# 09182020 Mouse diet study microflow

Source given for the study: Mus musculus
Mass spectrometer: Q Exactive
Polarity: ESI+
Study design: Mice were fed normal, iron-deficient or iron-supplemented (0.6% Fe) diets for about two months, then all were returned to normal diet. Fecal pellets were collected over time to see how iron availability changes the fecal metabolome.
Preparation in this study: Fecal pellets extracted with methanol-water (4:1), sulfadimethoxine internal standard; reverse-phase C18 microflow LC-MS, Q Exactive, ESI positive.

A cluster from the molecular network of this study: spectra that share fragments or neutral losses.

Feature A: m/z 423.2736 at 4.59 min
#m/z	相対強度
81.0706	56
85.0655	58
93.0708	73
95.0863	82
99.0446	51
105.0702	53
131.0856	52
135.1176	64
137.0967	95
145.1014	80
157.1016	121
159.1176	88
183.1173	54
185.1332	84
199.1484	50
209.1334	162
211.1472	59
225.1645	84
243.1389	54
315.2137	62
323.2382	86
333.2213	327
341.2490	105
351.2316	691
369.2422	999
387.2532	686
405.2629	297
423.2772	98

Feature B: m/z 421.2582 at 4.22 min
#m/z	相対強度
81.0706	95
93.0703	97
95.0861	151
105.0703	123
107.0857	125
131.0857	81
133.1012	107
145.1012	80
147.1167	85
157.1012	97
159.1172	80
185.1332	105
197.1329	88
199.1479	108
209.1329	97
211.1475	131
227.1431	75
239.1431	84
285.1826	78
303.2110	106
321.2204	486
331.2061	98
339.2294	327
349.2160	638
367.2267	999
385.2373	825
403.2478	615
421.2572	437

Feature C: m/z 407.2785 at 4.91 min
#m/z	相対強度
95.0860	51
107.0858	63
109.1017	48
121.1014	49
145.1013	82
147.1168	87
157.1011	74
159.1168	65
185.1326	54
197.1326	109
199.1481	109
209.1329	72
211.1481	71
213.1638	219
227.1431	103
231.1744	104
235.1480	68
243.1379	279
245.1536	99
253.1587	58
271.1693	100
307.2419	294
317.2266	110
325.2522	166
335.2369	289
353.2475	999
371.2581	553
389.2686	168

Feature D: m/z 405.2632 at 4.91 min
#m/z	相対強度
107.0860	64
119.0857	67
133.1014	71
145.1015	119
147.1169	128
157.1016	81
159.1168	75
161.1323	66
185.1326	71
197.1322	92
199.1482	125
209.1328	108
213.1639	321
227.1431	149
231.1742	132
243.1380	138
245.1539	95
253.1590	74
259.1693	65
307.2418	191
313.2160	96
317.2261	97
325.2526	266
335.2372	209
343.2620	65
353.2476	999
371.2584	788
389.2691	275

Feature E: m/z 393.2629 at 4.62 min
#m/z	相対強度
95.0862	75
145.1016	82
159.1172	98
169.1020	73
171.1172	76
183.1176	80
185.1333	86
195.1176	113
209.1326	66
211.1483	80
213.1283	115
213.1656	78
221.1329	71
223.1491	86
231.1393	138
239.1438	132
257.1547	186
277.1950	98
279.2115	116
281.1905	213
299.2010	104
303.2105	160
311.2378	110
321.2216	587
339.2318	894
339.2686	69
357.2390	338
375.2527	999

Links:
D to C: +2.0153, +H2
C to A: +15.9951, +O
C to B: +13.9796, +O -H2
E to C: +14.0157, +CH2

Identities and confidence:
C: Putatively 3-alpha-7-beta-12-keto (C24H38O5, [M+H]+): CC(CCC(=O)O)C1CCC2C3C(O)CC4CC(O)CCC4(C)C3CC(=O)C12C. Compound class: Lipids and lipid-like molecules > Steroids and steroid derivatives.
D: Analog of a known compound (C=C(C)COC(=O)CCC(C)C1CCC2C3C(O)CC4CC(O)CCC4(C)C3CC(=O)C12C); mass difference -56.0626, -C4H8. Likely C24H36O5, observed as [M+H]+. The scaffold is a hypothesis.
A: Main product ions: 387.2532 C24H35O4+, 369.2422 C24H33O3+, 351.2316 C24H31O2+, 333.2213 C24H29O+. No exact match. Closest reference: 3-alpha-7-beta-12-keto, CC(CCC(=O)O)C1CCC2C3C(O)CC4CC(O)CCC4(C)C3CC(=O)C12C ([M+H]+ 407.2792), shifted by +15.9949 (+O). So [M+H]+ of C24H38O6. The scaffold is a hypothesis.
B: Fragment formulas: 403.2478 C24H35O5+, 385.2373 C24H33O4+, 367.2267 C24H31O3+, 349.2160 C24H29O2+. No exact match. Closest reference: 3-alpha-7-beta-12-keto, CC(CCC(=O)O)C1CCC2C3C(O)CC4CC(O)CCC4(C)C3CC(=O)C12C ([M+H]+ 407.2792), shifted by +13.9793 (+O -H2). Formula C24H36O6, [M+H]+. Likely change: CH2 oxidized to a carbonyl. The link is tentative.
E: Ion C23H37O5+, likely [M+H]+ of C23H36O5; structure open.
